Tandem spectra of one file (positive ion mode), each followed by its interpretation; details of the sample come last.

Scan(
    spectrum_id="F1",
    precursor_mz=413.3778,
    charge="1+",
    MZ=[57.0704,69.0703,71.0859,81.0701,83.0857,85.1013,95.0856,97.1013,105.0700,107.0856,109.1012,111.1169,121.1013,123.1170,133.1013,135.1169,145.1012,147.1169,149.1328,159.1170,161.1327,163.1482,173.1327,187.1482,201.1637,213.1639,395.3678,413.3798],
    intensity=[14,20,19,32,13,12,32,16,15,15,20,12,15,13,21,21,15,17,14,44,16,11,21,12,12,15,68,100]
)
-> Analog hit: 7alpha-Hydroxycholesterol | CC(C)CCCC(C)C1CCC2C3C(O)C=C4CC(O)CCC4(C)C3CCC12C | [M+H-H2O]+ | delta +28.0313 | +C2H4. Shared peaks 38, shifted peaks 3. Ion formula C29H49O+. Retention 417 s.
Assigned peaks: 57.0704: C4H9+; 69.0703: C5H9+; 71.0859: C5H11+; 81.0701: C6H9+; 83.0857: C6H11+; 85.1013: C6H13+; 95.0856: C7H11+; 97.1013: C7H13+; 105.0700: C8H9+; 107.0856: C8H11+; 109.1012: C8H13+; 111.1169: C8H15+; 121.1013: C9H13+; 123.1170: C9H15+; 133.1013: C10H13+; 135.1169: C10H15+; 145.1012: C11H13+; 147.1169: C11H15+; 149.1328: C11H17+; 159.1170: C12H15+; 161.1327: C12H17+; 163.1482: C12H19+; 173.1327: C13H17+; 187.1482: C14H19+; 201.1637: C15H21+; 213.1639: C16H21+; 395.3678: C29H47+ (loss of H2O); 413.3798: precursor

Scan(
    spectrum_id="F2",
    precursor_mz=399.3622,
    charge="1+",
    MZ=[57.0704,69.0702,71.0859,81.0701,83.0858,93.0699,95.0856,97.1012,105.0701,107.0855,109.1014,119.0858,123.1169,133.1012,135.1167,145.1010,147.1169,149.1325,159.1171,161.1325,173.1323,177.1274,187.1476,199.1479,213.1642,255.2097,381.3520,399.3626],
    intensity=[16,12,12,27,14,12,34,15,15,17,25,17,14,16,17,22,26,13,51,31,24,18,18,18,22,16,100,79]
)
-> Ion formula C28H47O+; adduct and structure open. Class: Steroids and steroid derivatives. Retention 430 s.
Chance of each structure: ergosta-5,7-dien-3betabeta-ol, CC(C)C(C)CCC(C)C1CCC2C3=CC=C4CC(O)CCC4(C)C3CCC21C as [M+H]+, p=0.09; CC(C)C(C)CCC(C)C1CCC2C3C(O)C(O)C4CC(O)CCC4(C)C3CCC12C as [M+H-2H2O]+ (in silico), p=0.03; other, p=0.88
Assigned peaks: 57.0704: C4H9+; 69.0702: C5H9+; 71.0859: C5H11+; 81.0701: C6H9+; 83.0858: C6H11+; 93.0699: C7H9+; 95.0856: C7H11+; 97.1012: C7H13+; 105.0701: C8H9+; 107.0855: C8H11+; 109.1014: C8H13+; 119.0858: C9H11+; 123.1169: C9H15+; 133.1012: C10H13+; 135.1167: C10H15+; 145.1010: C11H13+; 147.1169: C11H15+; 149.1325: C11H17+; 159.1171: C12H15+; 161.1325: C12H17+; 173.1323: C13H17+; 177.1274: C12H17O+; 187.1476: C14H19+; 199.1479: C15H19+; 213.1642: C16H21+; 381.3520: C28H45+ (loss of H2O); 399.3626: precursor

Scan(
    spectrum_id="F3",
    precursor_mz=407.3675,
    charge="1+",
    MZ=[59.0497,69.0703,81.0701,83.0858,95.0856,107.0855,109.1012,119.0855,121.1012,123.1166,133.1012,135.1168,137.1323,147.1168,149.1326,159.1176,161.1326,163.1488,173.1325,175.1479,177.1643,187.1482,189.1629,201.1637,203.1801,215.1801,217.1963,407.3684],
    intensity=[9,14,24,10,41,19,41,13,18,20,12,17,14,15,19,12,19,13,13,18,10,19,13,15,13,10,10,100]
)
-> Ion formula C30H47+; adduct and structure open. Retention 417 s.
Assigned peaks: 69.0703: C5H9+; 81.0701: C6H9+; 83.0858: C6H11+; 95.0856: C7H11+; 107.0855: C8H11+; 109.1012: C8H13+; 119.0855: C9H11+; 121.1012: C9H13+; 123.1166: C9H15+; 133.1012: C10H13+; 135.1168: C10H15+; 137.1323: C10H17+; 147.1168: C11H15+; 149.1326: C11H17+; 159.1176: C12H15+; 161.1326: C12H17+; 163.1488: C12H19+; 173.1325: C13H17+; 175.1479: C13H19+; 177.1643: C13H21+; 187.1482: C14H19+; 201.1637: C15H21+; 203.1801: C15H23+; 215.1801: C16H23+; 407.3684: precursor

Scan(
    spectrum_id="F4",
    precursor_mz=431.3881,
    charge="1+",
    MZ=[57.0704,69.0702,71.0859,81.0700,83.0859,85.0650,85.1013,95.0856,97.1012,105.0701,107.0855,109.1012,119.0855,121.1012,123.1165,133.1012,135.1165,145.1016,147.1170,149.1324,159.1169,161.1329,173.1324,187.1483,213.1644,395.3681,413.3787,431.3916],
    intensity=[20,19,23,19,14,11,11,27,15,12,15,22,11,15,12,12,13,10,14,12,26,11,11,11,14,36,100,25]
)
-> Ion C29H51O2+, likely [M+H]+ of C29H50O2; structure open. Retention 418 s.
Chance of each structure for C29H50O2 [M+H]+: Stigmast-4-ene-3,6-diol, CCC(CCC(C)C1CCC2C3CC(O)C4=CC(O)CCC4(C)C3CCC12C)C(C)C, p=0.19; CCC(CCC(C)C1CCC2C3CC4OC45CC(O)CCC5(C)C3CCC12C)C(C)C, p=0.04; 24-Ethylcholest-14-ene-3,16-diol, CCC(CCC(C)C1C(O)C=C2C3CCC4CC(O)CCC4(C)C3CCC21C)C(C)C, p=0.04; other, p=0.73
Assigned peaks: 57.0704: C4H9+; 69.0702: C5H9+; 71.0859: C5H11+; 81.0700: C6H9+; 83.0859: C6H11+; 85.0650: C5H9O+; 85.1013: C6H13+; 95.0856: C7H11+; 97.1012: C7H13+; 105.0701: C8H9+; 107.0855: C8H11+; 109.1012: C8H13+; 119.0855: C9H11+; 121.1012: C9H13+; 123.1165: C9H15+; 133.1012: C10H13+; 135.1165: C10H15+; 145.1016: C11H13+; 147.1170: C11H15+; 149.1324: C11H17+; 159.1169: C12H15+; 161.1329: C12H17+; 173.1324: C13H17+; 187.1483: C14H19+; 213.1644: C16H21+; 395.3681: C29H47+ (loss of 2 H2O); 413.3787: C29H49O+ (loss of H2O); 431.3916: precursor

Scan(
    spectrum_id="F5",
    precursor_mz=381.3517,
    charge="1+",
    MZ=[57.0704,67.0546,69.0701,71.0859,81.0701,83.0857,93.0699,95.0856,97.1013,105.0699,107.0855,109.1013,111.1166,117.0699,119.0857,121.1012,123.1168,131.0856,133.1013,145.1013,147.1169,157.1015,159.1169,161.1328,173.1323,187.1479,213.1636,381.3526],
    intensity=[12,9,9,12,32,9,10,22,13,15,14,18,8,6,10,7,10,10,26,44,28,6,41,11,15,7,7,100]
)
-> Ion formula C28H45+; adduct and structure open. Class: Steroids and steroid derivatives. Retention 428 s.
Assigned peaks: 57.0704: C4H9+; 67.0546: C5H7+; 69.0701: C5H9+; 71.0859: C5H11+; 81.0701: C6H9+; 83.0857: C6H11+; 93.0699: C7H9+; 95.0856: C7H11+; 97.1013: C7H13+; 105.0699: C8H9+; 107.0855: C8H11+; 109.1013: C8H13+; 111.1166: C8H15+; 117.0699: C9H9+; 119.0857: C9H11+; 121.1012: C9H13+; 123.1168: C9H15+; 131.0856: C10H11+; 133.1013: C10H13+; 145.1013: C11H13+; 147.1169: C11H15+; 157.1015: C12H13+; 159.1169: C12H15+; 161.1328: C12H17+; 173.1323: C13H17+; 187.1479: C14H19+; 213.1636: C16H21+; 381.3526: precursor

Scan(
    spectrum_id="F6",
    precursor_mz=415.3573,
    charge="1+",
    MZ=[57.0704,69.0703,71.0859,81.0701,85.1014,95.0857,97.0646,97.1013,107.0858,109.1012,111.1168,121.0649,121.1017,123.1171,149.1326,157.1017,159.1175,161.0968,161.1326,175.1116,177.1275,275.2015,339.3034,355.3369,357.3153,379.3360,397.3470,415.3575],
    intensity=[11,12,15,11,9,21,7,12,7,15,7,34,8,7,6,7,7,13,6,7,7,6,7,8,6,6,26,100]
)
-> Ion C28H47O2+, likely [M+H]+ of C28H46O2; structure open. Class: Steroids and steroid derivatives. Retention 430 s.
Assigned peaks: 57.0704: C4H9+; 69.0703: C5H9+; 71.0859: C5H11+; 81.0701: C6H9+; 85.1014: C6H13+; 95.0857: C7H11+; 97.0646: C6H9O+; 97.1013: C7H13+; 107.0858: C8H11+; 109.1012: C8H13+; 111.1168: C8H15+; 121.0649: C8H9O+; 121.1017: C9H13+; 123.1171: C9H15+; 149.1326: C11H17+; 157.1017: C12H13+; 159.1175: C12H15+; 161.0968: C11H13O+; 161.1326: C12H17+; 175.1116: C12H15O+; 177.1275: C12H17O+; 275.2015: C18H27O2+; 355.3369: C26H43+ (loss of C2H4O2); 357.3153: C25H41O+ (loss of C3H6O); 379.3360: C28H43+ (loss of 2 H2O); 397.3470: C28H45O+ (loss of H2O); 415.3575: precursor

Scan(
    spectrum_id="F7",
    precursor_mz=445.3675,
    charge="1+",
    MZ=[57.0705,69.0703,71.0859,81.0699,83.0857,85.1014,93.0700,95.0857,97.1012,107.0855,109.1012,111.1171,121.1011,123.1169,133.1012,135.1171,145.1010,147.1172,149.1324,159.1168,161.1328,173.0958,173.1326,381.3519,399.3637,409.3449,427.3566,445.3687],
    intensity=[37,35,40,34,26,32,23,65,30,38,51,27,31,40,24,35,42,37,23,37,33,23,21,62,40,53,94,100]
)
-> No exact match. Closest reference: cholestan-6-oxo-3,5-diol (LMST01010126), CC(C)CCCC(C)C1CCC2C3CC(=O)C4(O)CC(O)CCC4(C)C3CCC12C ([M+H-H2O]+ 401.3414), shifted by +44.0262 (+C2H4O). 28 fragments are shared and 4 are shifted. That gives C29H49O3+. The formula is firmer than the structure. Retention 424 s.
Assigned peaks: 57.0705: C4H9+; 69.0703: C5H9+; 71.0859: C5H11+; 81.0699: C6H9+; 83.0857: C6H11+; 93.0700: C7H9+; 95.0857: C7H11+; 97.1012: C7H13+; 107.0855: C8H11+; 109.1012: C8H13+; 111.1171: C8H15+; 121.1011: C9H13+; 123.1169: C9H15+; 133.1012: C10H13+; 135.1171: C10H15+; 145.1010: C11H13+; 147.1172: C11H15+; 149.1324: C11H17+; 159.1168: C12H15+; 161.1328: C12H17+; 173.1326: C13H17+; 427.3566: C29H47O2+ (loss of H2O); 445.3687: precursor

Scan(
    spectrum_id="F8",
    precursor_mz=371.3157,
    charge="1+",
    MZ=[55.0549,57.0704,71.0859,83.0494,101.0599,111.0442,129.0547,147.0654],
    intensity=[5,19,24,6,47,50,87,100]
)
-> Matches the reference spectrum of Di(2-ethylhexyl) adipate. Formula C22H42O4, ion [M+H]+, structure CCCCC(CC)COC(=O)CCCCC(=O)OCC(CC)CCCC. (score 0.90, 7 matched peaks). Retention 434 s.
Assigned peaks: 55.0549: C4H7+; 57.0704: C4H9+; 71.0859: C5H11+; 101.0599: C5H9O2+; 111.0442: C6H7O2+; 129.0547: C6H9O3+; 147.0654: C6H11O4+

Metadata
Species: Homo sapiens
Mass spectrometer: Q Exactive
Preparation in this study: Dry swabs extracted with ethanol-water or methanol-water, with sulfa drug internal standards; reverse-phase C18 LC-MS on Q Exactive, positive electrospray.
Material: saliva swab
Time: day 19
Treatment: bacteriophage therapy with antibiotics
Clinical group: Staphylococcus aureus device infection
Extract: methanol-water (4:1)
Method: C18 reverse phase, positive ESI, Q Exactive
Title: Bacteriophage
Repository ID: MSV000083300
